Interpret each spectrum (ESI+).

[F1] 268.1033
    152.056 Th, 100 = C5H6N5O+ protonated guanine
    153.041 Th, 42 = C5H5N4O2+
    135.031 Th, 18 = C5H3N4O+
    120.080 Th, 13
    110.036 Th, 12
    128.046 Th, 3 = C4H6N3O2+
    154.029 Th, 3
    136.013 Th, 3
    136.076 Th, 2
    103.055 Th, 2
    134.046 Th, 2 = C5H4N5+
    109.051 Th, 2 = C4H5N4+
    235.002 Th, 1
    137.047 Th, 1
    154.065 Th, 1
    93.068 Th, 1
    99.047 Th, 1
Annotation?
[M+H]+, C10H13N5O4, C1(CO)OC(n2cnc3c(=O)[nH]c(N)nc32)CC1O, 2'-Deoxyguanosine [level 2] No standard was run, so an isomer is possible. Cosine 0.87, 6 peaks. Retention 0.4 min.

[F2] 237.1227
    120.081 Th, 100 = C8H10N+
    103.054 Th, 48 = C8H7+
    132.080 Th, 46 = C9H10N+
    121.083 Th, 15
    105.070 Th, 10 = C8H9+
    121.052 Th, 8
    146.059 Th, 7 = C9H8NO+ (loss of C3H9NO2)
    130.063 Th, 7 = C9H8N+
    192.099 Th, 5
    91.056 Th, 5
    117.058 Th, 5
    110.073 Th, 4
    133.082 Th, 3
    131.070 Th, 3
    123.055 Th, 3
    145.074 Th, 3
    150.161 Th, 3
    104.059 Th, 3
    174.063 Th, 2
    106.046 Th, 2
    147.064 Th, 2
    184.074 Th, 2
    118.066 Th, 2
    95.061 Th, 2
    93.073 Th, 2
    94.069 Th, 2
    103.091 Th, 2
    102.045 Th, 2
    119.070 Th, 2
    120.118 Th, 2
    129.015 Th, 2
    128.054 Th, 2
    135.043 Th, 2
    150.103 Th, 2
    108.083 Th, 2
    130.093 Th, 2
What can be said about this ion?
C12H17N2O3+; most likely C12H16N2O3 as [M+H]+. No structure assigned. Estimated probability 0.94. Retention 0.6 min.

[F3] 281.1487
    136.076 Th, 100 = C8H10NO+
    119.050 Th, 41 = C8H7O+
    91.055 Th, 28 = C7H7+
    137.080 Th, 18
    120.081 Th, 11 = C8H10N+
    192.101 Th, 9 = C11H14NO2+ (loss of C3H7NO2)
    92.057 Th, 9
    123.081 Th, 6 = C8H11O+
    159.092 Th, 6 = C10H11N2+
    167.059 Th, 5 = C11H7N2+
    120.052 Th, 5
    103.056 Th, 5
    169.130 Th, 5
    105.070 Th, 4 = C8H9+
    140.032 Th, 4
    156.079 Th, 4 = C11H10N+
    166.071 Th, 4
    165.059 Th, 4
    85.086 Th, 4
    118.066 Th, 4
    179.082 Th, 4
    115.155 Th, 3
    146.094 Th, 3
    132.080 Th, 3
    104.070 Th, 3
    193.104 Th, 3
    134.064 Th, 3
    84.083 Th, 3
    264.126 Th, 3
    136.138 Th, 3
    156.124 Th, 3
    204.009 Th, 3
    98.097 Th, 3
    119.103 Th, 3
    182.078 Th, 3
    114.109 Th, 3
Identity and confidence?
C14H21N2O4+; most likely C14H20N2O4 as [M+H]+. No structure assigned. Estimated probability 0.98. Retention 0.6 min.
Ranked candidates for C14H20N2O4 [M+H]+: Tyrosyl-Valine, CC(C)C(NC(=O)C(N)Cc1ccc(O)cc1)C(=O)O 0.20; 2-(5-aminopentanoylamino)-3-(4-hydroxyphenyl)propanoic acid, NCCCCC(=O)NC(Cc1ccc(O)cc1)C(=O)O 0.07; CC(N)C(C)C(=O)NC(Cc1ccc(O)cc1)C(=O)O 0.05; Val-Tyr, CC(C)C(N)C(=O)NC(Cc1ccc(O)cc1)C(=O)O 0.04; none of these 0.64

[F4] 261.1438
    198.112 Th, 100 = C10H16NO3+ (loss of CH5NO2)
    86.098 Th, 61 = C5H12N+
    84.045 Th, 57 = C4H6NO+
    130.050 Th, 41 = C5H8NO3+
    170.118 Th, 41 = C9H16NO2+ (loss of C2H5NO3)
    152.107 Th, 27 = C9H14NO+
    244.116 Th, 18
    132.103 Th, 16 = C6H14NO2+
    199.116 Th, 14
    151.122 Th, 14
    85.047 Th, 10
    102.055 Th, 9
    197.130 Th, 9 = C10H17N2O2+ (loss of CH2O2 + H2O)
    87.100 Th, 7
    171.121 Th, 7
    142.049 Th, 7 = C6H8NO3+
    156.065 Th, 6
    245.123 Th, 5
    86.040 Th, 5
    200.124 Th, 5
    114.055 Th, 4 = C5H8NO2+
    113.096 Th, 3
    130.105 Th, 3
    85.030 Th, 3
    85.085 Th, 3
    136.026 Th, 3
    113.053 Th, 3
    152.177 Th, 3
    186.036 Th, 3
    102.090 Th, 3
    133.106 Th, 3
    103.056 Th, 3
    209.121 Th, 3
    135.073 Th, 3
    203.068 Th, 3
    225.859 Th, 3
What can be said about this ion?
[M+H]+ of C11H20N2O5. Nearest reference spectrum gamma-Glutamylleucine, C(CC(N)C(=O)O)C(O)=NC(CC(C)C)C(=O)O; the fit is partial, so an isomer is as likely. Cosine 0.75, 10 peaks. Retention 0.8 min.

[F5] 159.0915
    117.058 Th, 100
    130.066 Th, 97 = C9H8N+ (loss of CH3N)
    115.054 Th, 49 = C9H7+ (loss of CH4N2)
    132.081 Th, 34 = C9H10N+ (loss of HCN)
    142.066 Th, 21 = C10H8N+ (loss of NH3)
    116.055 Th, 20
    118.061 Th, 16
    131.071 Th, 13
    143.069 Th, 13
    105.069 Th, 12 = C8H9+ (loss of C2H2N2)
    103.055 Th, 12 = C8H7+ (loss of C2H4N2)
    140.050 Th, 12
    133.083 Th, 11
    91.056 Th, 8 = C7H7+ (loss of C3H4N2)
    141.057 Th, 7
    144.079 Th, 6
    132.104 Th, 6
    115.090 Th, 5
    134.061 Th, 5
    130.097 Th, 4
    119.070 Th, 4
    133.055 Th, 4
    114.032 Th, 4
    129.057 Th, 4
    89.038 Th, 3
    104.052 Th, 3
    157.076 Th, 3
    138.069 Th, 3
What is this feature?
C10H11N2+; most likely C10H10N2 as [M+H]+. No structure assigned. Class: Indoles and derivatives. Estimated probability 0.94. Retention 0.9 min.
Ranked candidates for C10H10N2 [M+H]+: 1,2,3,4-tetrahydropyrrolo[2,3-b]indole, c1ccc2c3c([nH]c2c1)NCC3 0.39; 3-(aziridin-2-yl)-1H-indole, c1ccc2c(C3CN3)c[nH]c2c1 0.10; 2-(1H-indol-3-yl)ethanimine, N=CCc1c[nH]c2ccccc12 0.06; none of these 0.45

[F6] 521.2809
    261.143 Th, 100 = C11H21N2O5+
    132.102 Th, 46 = C6H14NO2+
    244.118 Th, 35 = C11H18NO5+
    198.113 Th, 13 = C10H16NO3+
    262.146 Th, 12
    130.048 Th, 8
    86.099 Th, 4
    120.080 Th, 4 = C8H10N+
    243.131 Th, 4
    145.061 Th, 4 = C5H9N2O3+
    317.107 Th, 3
    245.121 Th, 3
    84.044 Th, 3
    102.054 Th, 3
    339.084 Th, 2
    260.097 Th, 2
    305.117 Th, 2
    205.100 Th, 2
    165.027 Th, 2
    296.090 Th, 2
    189.091 Th, 2
    285.038 Th, 2
    183.891 Th, 2
    327.094 Th, 2
    182.066 Th, 2
    87.097 Th, 2
    333.139 Th, 2
    144.099 Th, 2
    263.145 Th, 2
    342.864 Th, 2
    233.090 Th, 2
    375.115 Th, 2
    174.093 Th, 2
    393.174 Th, 2
    114.044 Th, 2
    216.096 Th, 2
Identity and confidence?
Composition C22H41N4O10+; not identified further. Estimated probability 0.99. Retention 1.0 min.

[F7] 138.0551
    120.045 Th, 100 = C7H6NO+ (loss of H2O)
    92.051 Th, 83 = C6H6N+ (loss of CH2O2)
    93.052 Th, 14
    121.047 Th, 8
    111.062 Th, 6
    110.064 Th, 6
    108.081 Th, 5
Best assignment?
2-Aminobenzoic acid, C7H7NO2, [M+H]+, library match (level 2). SMILES OC(=O)c1ccccc1N The spectrum does not separate it from 2-Pyridylacetic acid (O=C(O)Cc1ccccn1). Belongs to Benzenoids / Benzene and substituted derivatives. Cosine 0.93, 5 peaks. Retention 1.7 min.

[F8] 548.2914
    201.124 Th, 100 = C9H17N2O3+
    229.117 Th, 25 = C10H17N2O4+
    203.102 Th, 20 = C8H15N2O4+
    175.110 Th, 14 = C12H15O+
    284.161 Th, 13
    219.134 Th, 12 = C9H19N2O4+
    330.166 Th, 12 = C14H24N3O6+
    130.084 Th, 9
    173.128 Th, 9 = C8H17N2O2+
    312.156 Th, 9 = C14H22N3O5+
    185.095 Th, 8 = C13H13O+
    447.219 Th, 8
    258.145 Th, 8 = C11H20N3O4+
    136.076 Th, 8 = C8H10NO+
    202.128 Th, 7
    320.178 Th, 7 = C13H26N3O6+
    187.107 Th, 7 = C8H15N2O3+
    156.103 Th, 7 = C8H14NO2+
    285.159 Th, 5 = C17H21N2O2+
    120.084 Th, 5
    413.197 Th, 4
    385.209 Th, 4
    215.103 Th, 4
    512.269 Th, 4
    157.095 Th, 4
    230.121 Th, 4
    350.166 Th, 4
    197.133 Th, 3
    118.088 Th, 3
    294.150 Th, 3
    238.152 Th, 3
    448.229 Th, 3
    199.104 Th, 3
    302.177 Th, 3
    504.255 Th, 3
    133.059 Th, 3
What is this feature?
C23H42N5O10+; most likely C23H41N5O10 as [M+H]+. No structure assigned. Class: Carboxylic acids and derivatives. Estimated probability 0.94. Retention 2.7 min.

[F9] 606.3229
    233.164 Th, 100 = C14H21N2O+
    186.087 Th, 62 = C7H12N3O3+
    318.178 Th, 55
    261.159 Th, 54 = C15H21N2O2+
    120.081 Th, 52 = C8H10N+
    257.123 Th, 49
    229.129 Th, 30 = C9H17N4O3+
    129.065 Th, 27 = C5H9N2O2+
    259.181 Th, 19 = C16H23N2O+
    489.281 Th, 19 = C24H37N6O5+
    346.173 Th, 18
    319.183 Th, 18
    328.161 Th, 15 = C13H22N5O5+
    361.225 Th, 14
    404.191 Th, 14
    200.102 Th, 14 = C8H14N3O3+
    606.320 Th, 13 = C28H44N7O8+ (precursor)
    287.173 Th, 12
    161.091 Th, 12 = C6H13N2O3+
    218.111 Th, 12
    389.220 Th, 11
    86.098 Th, 11 = C5H12N+
    418.243 Th, 10
    242.151 Th, 10
    212.103 Th, 10 = C9H14N3O3+
    517.277 Th, 10 = C25H37N6O6+ (loss of C3H7NO2)
    234.170 Th, 10
    376.194 Th, 9
    344.192 Th, 8 = C14H26N5O5+
    258.127 Th, 8
    347.177 Th, 7
    333.155 Th, 7
    446.236 Th, 7
    155.080 Th, 7
    171.114 Th, 7 = C8H15N2O2+
    289.153 Th, 7 = C16H21N2O3+
What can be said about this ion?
C28H44N7O8+; most likely C28H43N7O8 as [M+H]+. No structure assigned. Class: Polypeptides. Estimated probability 0.98. Retention 2.8 min.

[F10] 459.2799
    201.122 Th, 100 = C9H17N2O3+
    229.115 Th, 32
    183.112 Th, 30 = C9H15N2O2+
    231.170 Th, 25 = C11H23N2O3+
    197.128 Th, 24 = C10H17N2O2+
    138.091 Th, 17 = C8H12NO+
    215.138 Th, 16 = C10H19N2O3+
    86.099 Th, 15
    130.064 Th, 14 = C9H8N+
    147.112 Th, 13 = C6H15N2O2+
    159.091 Th, 13 = C10H11N2+
    243.107 Th, 10 = C9H15N4O4+
    156.104 Th, 9
    102.055 Th, 9 = C4H8NO2+
    246.181 Th, 8 = C11H24N3O3+
    185.164 Th, 8 = C10H21N2O+
    225.123 Th, 8 = C11H17N2O3+
    213.156 Th, 8
    132.079 Th, 8
    229.156 Th, 7
    156.075 Th, 7
    130.087 Th, 6 = C6H12NO2+
    129.101 Th, 6 = C6H13N2O+
    120.082 Th, 6
    244.108 Th, 6 = C13H14N3O2+
    129.065 Th, 6 = C5H9N2O2+
    202.128 Th, 6
    198.078 Th, 6
    356.207 Th, 6 = C18H30NO6+
    110.070 Th, 6 = C5H8N3+
    166.090 Th, 5
    189.085 Th, 5 = C7H13N2O4+
    227.174 Th, 5 = C12H23N2O2+
    257.129 Th, 5
    243.140 Th, 5
    200.139 Th, 5 = C9H18N3O2+
What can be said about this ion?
C21H39N4O7+; most likely C21H38N4O7 as [M+H]+. No structure assigned. Estimated probability 0.93. Retention 3.0 min.
Ranked candidates for C21H38N4O7 [M+H]+: CC(C)CC(NC(=O)C(NC(=O)C(N)CCC(=O)O)C(C)C)C(=O)NC(C(=O)O)C(C)C (in silico) 0.11; CCC(C)C(NC(=O)C(NC(=O)C(N)CCC(=O)O)C(C)C)C(=O)NC(C(=O)O)C(C)C (in silico) 0.04; none of these 0.85

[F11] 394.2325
    136.076 Th, 100 = C8H10NO+
    120.081 Th, 29 = C8H10N+
    183.110 Th, 10
    119.050 Th, 8 = C8H7O+
    249.158 Th, 8 = C14H21N2O2+
    137.080 Th, 6
    249.122 Th, 6
    231.171 Th, 5 = C11H23N2O3+
    229.121 Th, 4
    204.136 Th, 4
    86.099 Th, 3
    147.043 Th, 3
    91.058 Th, 3
    128.105 Th, 3
    133.064 Th, 3
    250.162 Th, 3
    103.054 Th, 2
    102.057 Th, 2
    118.086 Th, 2
    116.069 Th, 2
    201.125 Th, 2
    181.092 Th, 2
    175.058 Th, 2
    141.104 Th, 2
    199.100 Th, 2
    110.072 Th, 2
    120.053 Th, 2
    314.144 Th, 2
    183.154 Th, 2
    233.123 Th, 2
    121.087 Th, 2 = C5H13O3+
    216.100 Th, 2
    235.162 Th, 2
    253.131 Th, 2
    187.151 Th, 2
    232.142 Th, 2
Which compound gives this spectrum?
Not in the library, but it fragments like H-Tyr-Leu-OH (CC(C)CC(NC(=O)C(N)Cc1ccc(O)cc1)C(=O)O) offset by +99.0684 = +C5H9NO. Likely C20H31N3O5, observed as [M+H]+. Treat the relationship as a lead only. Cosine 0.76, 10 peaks. Retention 3.0 min.

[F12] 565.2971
    306.144 Th, 100 = C15H20N3O4+
    221.128 Th, 98 = C12H17N2O2+
    249.123 Th, 43 = C13H17N2O3+
    377.180 Th, 23
    349.187 Th, 21
    307.148 Th, 17
    222.131 Th, 16
    205.097 Th, 15 = C11H13N2O2+
    189.123 Th, 15 = C8H17N2O3+
    120.080 Th, 11 = C8H10N+
    276.133 Th, 10 = C14H18N3O3+
    288.135 Th, 9
    359.170 Th, 7
    157.134 Th, 7 = C8H17N2O+
    242.151 Th, 7
    250.128 Th, 6
    231.113 Th, 6 = C13H15N2O2+
    86.097 Th, 6 = C5H12N+
    462.267 Th, 6
    361.228 Th, 6 = C24H29N2O+
    176.107 Th, 5 = C11H14NO+
    490.264 Th, 5 = C24H36N5O6+ (loss of C2H5NO2)
    177.103 Th, 4 = C10H13N2O+
    350.188 Th, 4
    185.130 Th, 4
    491.274 Th, 4
    261.122 Th, 4
    159.097 Th, 3
    262.128 Th, 3
    331.184 Th, 3
    130.065 Th, 3
    116.070 Th, 3
    378.180 Th, 3
    260.157 Th, 3
    203.122 Th, 3
    343.199 Th, 3
What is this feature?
C26H41N6O8+; most likely C26H40N6O8 as [M+H]+. No structure assigned. Class: Polypeptides. Estimated probability 0.98. Retention 3.1 min.

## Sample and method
Species: Mus musculus
Acquired on: impact
Health: healthy
Method: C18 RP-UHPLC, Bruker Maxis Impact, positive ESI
Extract: methanol-water (1:1)
Material: caecum tissue
Title: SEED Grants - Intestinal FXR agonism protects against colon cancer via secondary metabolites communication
